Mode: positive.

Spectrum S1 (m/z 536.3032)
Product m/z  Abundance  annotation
126.024  100  C2H8NO3S+
159.120  56  C9H19S+
173.133  35  C13H17+
187.149  44  C14H19+
199.147  36  C15H19+
201.166  39
211.147  33  C16H19+
213.166  41
215.181  37
236.060  57  C8H14NO5S+
253.193  32  C19H25+
379.296  34
502.299  44
504.315  44
What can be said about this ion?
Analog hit: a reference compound | CC(CCC(O)C(C)C(=O)NCCS(=O)(=O)O)C1CCC2C3C(O)CC4CC(O)CCC4(C)C3CC(O)C12C | [M+H-2H2O]+ | delta -2.0157 | -H2. That gives C29H46NO6S+. Treat the relationship as a lead only. Retention time: 4.6 min.

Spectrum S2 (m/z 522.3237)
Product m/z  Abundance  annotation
126.024  100
135.119  28
159.117  34  C12H15+
161.133  38  C12H17+
187.149  28  C14H19+
189.164  26  C14H21+
201.165  71  C15H21+
213.165  34  C16H21+
215.179  52  C16H23+
236.059  34
255.212  39
283.239  41  C21H31+
323.273  31  C24H35+
504.311  46  C29H46NO4S+ (loss of H2O)
Annotation?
Level 3: related to the [M+H-2H2O]+ ion of a known compound, CC(CCC(O)C(C)C(=O)O)C1CCC2C3C(O)CC4CC(O)CCC4(C)C3CCC12C, with +C2H5NO2S (+107.0041 Da). Ion formula C29H48NO5S+. Likely change: taurine added as an amide. The scaffold is a hypothesis. Retention time: 4.2 min.

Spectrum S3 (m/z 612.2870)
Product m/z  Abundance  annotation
219.995  3
238.002  3
256.016  21
538.255  2
554.235  3  C31H34F2NO6+ (loss of C2H6N2)
556.262  9
557.264  3
576.268  3  C33H36F2N3O4+ (loss of 2 H2O)
592.267  7
593.268  3
594.275  10  C33H38F2N3O5+ (loss of H2O)
595.273  3
610.271  53
612.287  100  precursor
What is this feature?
C33H40F2N3O6+ fits the precursor and fragments; [M+H]+ of C33H39F2N3O6. Structure not assigned. Retention time: 3.8 min.

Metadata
Source given for the study: animalia
Mass spectrometer: maXis
Preparation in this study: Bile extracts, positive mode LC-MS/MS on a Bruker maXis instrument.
Method: positive mode LC-MS/MS, maXis
Material: bile
Project: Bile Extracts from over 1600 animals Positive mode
